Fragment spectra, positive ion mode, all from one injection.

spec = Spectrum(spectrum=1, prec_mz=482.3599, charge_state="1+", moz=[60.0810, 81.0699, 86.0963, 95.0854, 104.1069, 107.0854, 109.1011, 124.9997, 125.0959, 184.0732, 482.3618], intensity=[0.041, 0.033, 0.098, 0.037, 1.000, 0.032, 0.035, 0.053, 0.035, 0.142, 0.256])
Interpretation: Level 3: C24H52NO6P | [M+H]+ | LPC O-16:0 or isomer. Belongs to ether lysophosphatidylcholine. Elutes at 6.6 min.
Assigned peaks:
  60.0810 = C3H10N+
  86.0963 = C5H12N+
  104.1069 = C5H14NO+
  124.9997 = C2H6O4P+
  184.0732 = C5H15NO4P+
  482.3618 = C24H53NO6P+ precursor

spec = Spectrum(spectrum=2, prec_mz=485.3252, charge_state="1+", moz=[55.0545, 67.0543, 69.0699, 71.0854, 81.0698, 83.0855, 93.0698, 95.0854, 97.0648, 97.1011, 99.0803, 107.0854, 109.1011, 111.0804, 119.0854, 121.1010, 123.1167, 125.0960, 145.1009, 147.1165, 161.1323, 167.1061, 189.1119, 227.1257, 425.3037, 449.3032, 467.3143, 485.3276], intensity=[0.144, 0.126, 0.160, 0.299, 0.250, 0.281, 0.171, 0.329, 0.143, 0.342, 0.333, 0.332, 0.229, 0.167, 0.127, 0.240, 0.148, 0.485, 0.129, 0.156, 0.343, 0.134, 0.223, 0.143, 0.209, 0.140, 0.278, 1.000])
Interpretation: Composition C30H45O5+; not identified further. Confidence 1.00. Elutes at 6.6 min.
Assigned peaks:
  55.0545 = C4H7+
  67.0543 = C5H7+
  69.0699 = C5H9+
  71.0854 = C5H11+
  81.0698 = C6H9+
  83.0855 = C6H11+
  93.0698 = C7H9+
  95.0854 = C7H11+
  97.0648 = C6H9O+
  97.1011 = C7H13+
  99.0803 = C6H11O+
  107.0854 = C8H11+
  109.1011 = C8H13+
  111.0804 = C7H11O+
  119.0854 = C9H11+
  123.1167 = C9H15+
  145.1009 = C11H13+
  147.1165 = C11H15+
  161.1323 = C12H17+
  167.1061 = C10H15O2+
  189.1119 = C9H17O4+
  425.3037 = C28H41O3+ (C2H4O2 lost)
  449.3032 = C30H41O3+ (2 H2O lost)
  467.3143 = C30H43O4+ (H2O lost)
  485.3276 = C30H45O5+ precursor

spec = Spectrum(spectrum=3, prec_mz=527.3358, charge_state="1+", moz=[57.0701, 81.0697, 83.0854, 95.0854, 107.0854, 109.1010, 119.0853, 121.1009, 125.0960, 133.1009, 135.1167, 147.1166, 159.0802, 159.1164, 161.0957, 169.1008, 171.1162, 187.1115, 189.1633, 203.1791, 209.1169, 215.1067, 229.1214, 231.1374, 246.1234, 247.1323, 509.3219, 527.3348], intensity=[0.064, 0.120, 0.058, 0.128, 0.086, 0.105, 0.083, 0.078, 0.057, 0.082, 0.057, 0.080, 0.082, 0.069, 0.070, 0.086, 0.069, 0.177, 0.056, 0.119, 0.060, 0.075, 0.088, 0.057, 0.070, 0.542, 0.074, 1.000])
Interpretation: Ion formula probably C32H47O6+. Confidence 0.63. Elutes at 7.8 min.
Assigned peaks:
  57.0701 = C4H9+
  81.0697 = C6H9+
  83.0854 = C6H11+
  95.0854 = C7H11+
  107.0854 = C8H11+
  109.1010 = C8H13+
  119.0853 = C9H11+
  133.1009 = C10H13+
  135.1167 = C10H15+
  147.1166 = C11H15+
  159.0802 = C11H11O+
  159.1164 = C12H15+
  161.0957 = C11H13O+
  169.1008 = C13H13+
  171.1162 = C13H15+
  187.1115 = C13H15O+
  189.1633 = C14H21+
  203.1791 = C15H23+
  209.1169 = C12H17O3+
  215.1067 = C14H15O2+
  229.1214 = C15H17O2+
  231.1374 = C15H19O2+
  247.1323 = C15H19O3+
  527.3348 = C32H47O6+ precursor

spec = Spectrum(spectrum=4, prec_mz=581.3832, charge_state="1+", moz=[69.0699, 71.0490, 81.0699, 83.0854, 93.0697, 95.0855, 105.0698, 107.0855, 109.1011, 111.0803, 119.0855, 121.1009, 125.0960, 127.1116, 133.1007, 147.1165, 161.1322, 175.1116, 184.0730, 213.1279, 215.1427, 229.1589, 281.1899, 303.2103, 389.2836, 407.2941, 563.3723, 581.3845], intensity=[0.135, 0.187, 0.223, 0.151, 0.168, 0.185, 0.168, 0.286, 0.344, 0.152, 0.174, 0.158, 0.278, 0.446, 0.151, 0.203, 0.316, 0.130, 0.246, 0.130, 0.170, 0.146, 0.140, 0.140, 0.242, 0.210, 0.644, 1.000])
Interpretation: Precursor ion composition C36H53O6+; no structure assigned. Elutes at 6.7 min.
Assigned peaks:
  69.0699 = C5H9+
  71.0490 = C4H7O+
  81.0699 = C6H9+
  83.0854 = C6H11+
  93.0697 = C7H9+
  95.0855 = C7H11+
  105.0698 = C8H9+
  107.0855 = C8H11+
  109.1011 = C8H13+
  111.0803 = C7H11O+
  119.0855 = C9H11+
  127.1116 = C8H15O+
  133.1007 = C10H13+
  147.1165 = C11H15+
  161.1322 = C12H17+
  175.1116 = C12H15O+
  184.0730 = C9H12O4+•
  213.1279 = C15H17O+
  215.1427 = C15H19O+
  229.1589 = C16H21O+
  281.1899 = C20H25O+
  303.2103 = C23H27+
  389.2836 = C28H37O+
  407.2941 = C28H39O2+
  563.3723 = C36H51O5+ (H2O lost)
  581.3845 = C36H53O6+ precursor

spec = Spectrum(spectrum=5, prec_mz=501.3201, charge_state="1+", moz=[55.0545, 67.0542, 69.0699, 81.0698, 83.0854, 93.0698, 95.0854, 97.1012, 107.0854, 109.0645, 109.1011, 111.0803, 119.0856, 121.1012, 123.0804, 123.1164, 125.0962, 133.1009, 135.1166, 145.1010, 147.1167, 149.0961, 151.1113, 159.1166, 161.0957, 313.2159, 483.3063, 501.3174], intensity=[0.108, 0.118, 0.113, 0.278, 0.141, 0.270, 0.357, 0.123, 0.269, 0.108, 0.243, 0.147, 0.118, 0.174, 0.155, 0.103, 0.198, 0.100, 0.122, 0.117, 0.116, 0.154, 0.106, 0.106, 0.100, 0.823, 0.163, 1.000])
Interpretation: Composition C30H45O6+; not identified further. Confidence 0.98. Elutes at 6.6 min.
Assigned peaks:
  55.0545 = C4H7+
  67.0542 = C5H7+
  69.0699 = C5H9+
  81.0698 = C6H9+
  83.0854 = C6H11+
  93.0698 = C7H9+
  95.0854 = C7H11+
  97.1012 = C7H13+
  107.0854 = C8H11+
  109.0645 = C7H9O+
  109.1011 = C8H13+
  111.0803 = C7H11O+
  119.0856 = C9H11+
  123.0804 = C8H11O+
  123.1164 = C9H15+
  133.1009 = C10H13+
  135.1166 = C10H15+
  145.1010 = C11H13+
  147.1167 = C11H15+
  149.0961 = C10H13O+
  151.1113 = C10H15O+
  159.1166 = C12H15+
  161.0957 = C11H13O+
  313.2159 = C21H29O2+
  501.3174 = C30H45O6+ precursor

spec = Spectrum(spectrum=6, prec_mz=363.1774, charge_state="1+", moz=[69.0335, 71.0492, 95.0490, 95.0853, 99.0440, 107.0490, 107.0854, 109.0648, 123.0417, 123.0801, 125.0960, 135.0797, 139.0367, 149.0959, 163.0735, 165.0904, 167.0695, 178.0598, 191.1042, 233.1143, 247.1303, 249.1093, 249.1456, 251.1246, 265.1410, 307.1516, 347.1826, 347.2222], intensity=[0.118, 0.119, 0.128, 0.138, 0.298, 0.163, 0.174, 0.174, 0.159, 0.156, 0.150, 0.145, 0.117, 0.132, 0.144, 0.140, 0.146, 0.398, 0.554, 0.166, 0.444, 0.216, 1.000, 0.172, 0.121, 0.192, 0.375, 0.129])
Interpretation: Composition C18H28NaO6+; not identified further. This ion alone may not settle the call. Confidence 0.94. Elutes at 4.1 min.
Assigned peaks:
  69.0335 = C4H5O+
  71.0492 = C4H7O+
  95.0490 = C6H7O+
  95.0853 = C7H11+
  99.0440 = C5H7O2+
  107.0490 = C7H7O+
  107.0854 = C8H11+
  109.0648 = C7H9O+
  123.0417 = C5H8NaO2+
  123.0801 = C8H11O+
  135.0797 = C9H11O+
  139.0367 = C5H8NaO3+
  149.0959 = C10H13O+
  163.0735 = C8H12NaO2+
  165.0904 = C10H13O2+
  167.0695 = C9H11O3+
  191.1042 = C10H16NaO2+
  233.1143 = C12H18NaO3+
  247.1303 = C13H20NaO3+
  249.1093 = C12H18NaO4+
  249.1456 = C13H22NaO3+
  251.1246 = C12H20NaO4+
  265.1410 = C13H22NaO4+ (C5H6O2 lost)
  307.1516 = C15H24NaO5+ (C3H4O lost)

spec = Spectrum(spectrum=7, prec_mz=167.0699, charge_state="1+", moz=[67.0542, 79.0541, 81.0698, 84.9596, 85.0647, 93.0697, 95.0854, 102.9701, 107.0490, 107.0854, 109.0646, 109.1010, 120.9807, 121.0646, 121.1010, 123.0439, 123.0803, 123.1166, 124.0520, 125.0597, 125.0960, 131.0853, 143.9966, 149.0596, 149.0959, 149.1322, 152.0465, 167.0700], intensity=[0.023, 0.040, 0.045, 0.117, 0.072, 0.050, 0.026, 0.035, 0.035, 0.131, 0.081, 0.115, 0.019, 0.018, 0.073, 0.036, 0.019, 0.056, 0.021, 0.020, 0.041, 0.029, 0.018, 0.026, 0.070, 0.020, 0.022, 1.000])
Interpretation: Composition C9H11O3+; not identified further. Possibly formed in the source. Confidence 1.00. Elutes at 3.5 min.
Assigned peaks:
  67.0542 = C5H7+
  79.0541 = C6H7+ (C3H4O3 lost)
  81.0698 = C6H9+ (C3H2O3 lost)
  85.0647 = C5H9O+ (C4H2O2 lost)
  93.0697 = C7H9+ (C2H2O3 lost)
  95.0854 = C7H11+ (C2O3 lost)
  107.0490 = C7H7O+ (C2H4O2 lost)
  109.0646 = C7H9O+ (C2H2O2 lost)
  121.0646 = C8H9O+ (CH2O2 lost)
  123.0439 = C7H7O2+ (C2H4O lost)
  123.0803 = C8H11O+ (CO2 lost)
  124.0520 = C7H8O2+•
  125.0597 = C7H9O2+ (C2H2O lost)
  149.0596 = C9H9O2+ (H2O lost)
  152.0465 = C8H8O3+•
  167.0700 = C9H11O3+ precursor

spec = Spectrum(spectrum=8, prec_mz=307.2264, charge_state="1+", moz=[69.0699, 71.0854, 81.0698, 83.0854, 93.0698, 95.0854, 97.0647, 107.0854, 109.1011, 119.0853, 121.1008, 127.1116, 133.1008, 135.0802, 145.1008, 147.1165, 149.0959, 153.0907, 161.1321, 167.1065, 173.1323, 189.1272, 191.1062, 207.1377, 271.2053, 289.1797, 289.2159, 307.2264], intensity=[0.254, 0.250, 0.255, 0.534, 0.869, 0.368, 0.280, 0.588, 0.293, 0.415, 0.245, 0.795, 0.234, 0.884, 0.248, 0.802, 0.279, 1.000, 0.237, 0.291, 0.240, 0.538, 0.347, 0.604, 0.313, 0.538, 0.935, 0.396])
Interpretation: Composition C19H31O3+; not identified further. Confidence 1.00. Elutes at 5.5 min.
Assigned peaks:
  69.0699 = C5H9+
  71.0854 = C5H11+
  81.0698 = C6H9+
  83.0854 = C6H11+
  93.0698 = C7H9+
  95.0854 = C7H11+
  97.0647 = C6H9O+
  107.0854 = C8H11+
  109.1011 = C8H13+
  119.0853 = C9H11+
  127.1116 = C8H15O+
  133.1008 = C10H13+
  135.0802 = C9H11O+
  145.1008 = C11H13+
  147.1165 = C11H15+
  149.0959 = C10H13O+
  153.0907 = C9H13O2+
  161.1321 = C12H17+
  167.1065 = C10H15O2+
  173.1323 = C13H17+
  189.1272 = C13H17O+
  191.1062 = C12H15O2+
  207.1377 = C13H19O2+
  271.2053 = C19H27O+ (2 H2O lost)
  289.2159 = C19H29O2+ (H2O lost)
  307.2264 = C19H31O3+ precursor

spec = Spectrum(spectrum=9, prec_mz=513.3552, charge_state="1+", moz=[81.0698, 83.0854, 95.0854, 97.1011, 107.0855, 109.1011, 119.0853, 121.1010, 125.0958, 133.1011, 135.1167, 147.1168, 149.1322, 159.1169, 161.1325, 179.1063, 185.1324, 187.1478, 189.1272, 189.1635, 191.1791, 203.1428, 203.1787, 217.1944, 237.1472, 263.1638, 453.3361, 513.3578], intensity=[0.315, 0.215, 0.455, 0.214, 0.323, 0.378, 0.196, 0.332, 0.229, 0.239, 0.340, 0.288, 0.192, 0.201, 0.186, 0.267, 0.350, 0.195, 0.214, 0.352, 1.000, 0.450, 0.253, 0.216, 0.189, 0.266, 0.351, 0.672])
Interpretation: Ion C32H49O5+; neutral C32H48O5, RDBE 9; structure open. Elutes at 7.5 min.
Assigned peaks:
  81.0698 = C6H9+
  83.0854 = C6H11+
  95.0854 = C7H11+
  97.1011 = C7H13+
  107.0855 = C8H11+
  109.1011 = C8H13+
  119.0853 = C9H11+
  133.1011 = C10H13+
  135.1167 = C10H15+
  147.1168 = C11H15+
  149.1322 = C11H17+
  159.1169 = C12H15+
  161.1325 = C12H17+
  179.1063 = C11H15O2+
  185.1324 = C14H17+
  187.1478 = C14H19+
  189.1272 = C13H17O+
  189.1635 = C14H21+
  191.1791 = C14H23+
  203.1428 = C14H19O+
  203.1787 = C15H23+
  217.1944 = C16H25+
  237.1472 = C14H21O3+
  263.1638 = C16H23O3+
  453.3361 = C30H45O3+ (C2H4O2 lost)
  513.3578 = C32H49O5+ precursor

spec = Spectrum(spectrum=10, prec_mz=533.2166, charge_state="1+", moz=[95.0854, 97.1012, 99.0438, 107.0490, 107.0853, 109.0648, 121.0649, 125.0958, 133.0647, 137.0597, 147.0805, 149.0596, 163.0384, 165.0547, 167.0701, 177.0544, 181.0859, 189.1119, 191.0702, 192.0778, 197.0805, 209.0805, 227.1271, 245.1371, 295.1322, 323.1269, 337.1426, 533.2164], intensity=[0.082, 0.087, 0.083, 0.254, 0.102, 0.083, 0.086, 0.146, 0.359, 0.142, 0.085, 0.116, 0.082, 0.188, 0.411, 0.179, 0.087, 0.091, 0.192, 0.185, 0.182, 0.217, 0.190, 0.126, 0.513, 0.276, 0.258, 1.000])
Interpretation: Precursor ion composition C31H33O8+; no structure assigned. Elutes at 5.6 min.
Assigned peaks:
  95.0854 = C7H11+
  97.1012 = C7H13+
  99.0438 = C5H7O2+
  107.0490 = C7H7O+
  107.0853 = C8H11+
  109.0648 = C7H9O+
  121.0649 = C8H9O+
  133.0647 = C9H9O+
  137.0597 = C8H9O2+
  147.0805 = C10H11O+
  149.0596 = C9H9O2+
  163.0384 = C9H7O3+
  165.0547 = C9H9O3+
  167.0701 = C9H11O3+
  177.0544 = C10H9O3+
  181.0859 = C10H13O3+
  189.1119 = C9H17O4+
  191.0702 = C11H11O3+
  192.0778 = C11H12O3+•
  197.0805 = C10H13O4+
  209.0805 = C11H13O4+
  227.1271 = C12H19O4+
  245.1371 = C12H21O5+
  295.1322 = C19H19O3+
  323.1269 = C20H19O4+
  337.1426 = C21H21O4+
  533.2164 = C31H33O8+ precursor

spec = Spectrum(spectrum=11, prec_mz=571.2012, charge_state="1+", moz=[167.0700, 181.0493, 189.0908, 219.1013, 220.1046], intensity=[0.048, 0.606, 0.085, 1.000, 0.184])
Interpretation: Composition C26H35O14+; not identified further. Confidence 0.96. Elutes at 3.0 min.
Assigned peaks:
  167.0700 = C9H11O3+
  181.0493 = C9H9O4+
  189.0908 = C12H13O2+
  219.1013 = C13H15O3+

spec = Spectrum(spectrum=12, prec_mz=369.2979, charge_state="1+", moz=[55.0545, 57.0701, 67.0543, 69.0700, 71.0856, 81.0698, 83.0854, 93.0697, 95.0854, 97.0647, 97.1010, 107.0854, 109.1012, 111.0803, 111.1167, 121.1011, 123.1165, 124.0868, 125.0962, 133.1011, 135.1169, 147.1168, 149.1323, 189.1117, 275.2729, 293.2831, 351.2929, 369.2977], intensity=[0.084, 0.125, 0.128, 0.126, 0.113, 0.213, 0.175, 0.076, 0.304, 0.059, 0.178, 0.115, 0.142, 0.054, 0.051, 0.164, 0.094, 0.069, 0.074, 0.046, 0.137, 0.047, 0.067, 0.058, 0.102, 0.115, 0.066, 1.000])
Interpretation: Composition C22H41O4+; not identified further. Confidence 1.00. Elutes at 7.7 min.
Assigned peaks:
  55.0545 = C4H7+
  57.0701 = C4H9+
  67.0543 = C5H7+
  69.0700 = C5H9+
  71.0856 = C5H11+
  81.0698 = C6H9+
  83.0854 = C6H11+
  93.0697 = C7H9+
  95.0854 = C7H11+
  97.0647 = C6H9O+
  97.1010 = C7H13+
  107.0854 = C8H11+
  109.1012 = C8H13+
  111.0803 = C7H11O+
  111.1167 = C8H15+
  123.1165 = C9H15+
  133.1011 = C10H13+
  135.1169 = C10H15+
  147.1168 = C11H15+
  149.1323 = C11H17+
  189.1117 = C9H17O4+
  275.2729 = C20H35+ (C2H6O4 lost)
  293.2831 = C20H37O+ (C2H4O3 lost)
  369.2977 = C22H41O4+ precursor

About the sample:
Source given for the study: built environment
Mass spectrometer: Q Exactive
Sample metadata: extract: 50% ethanol; surface location: building_door_handle; setting: office building; material: metal surface swab; method: C18 positive ESI Q Exactive Plus
Data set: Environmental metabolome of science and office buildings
Tags: built environment
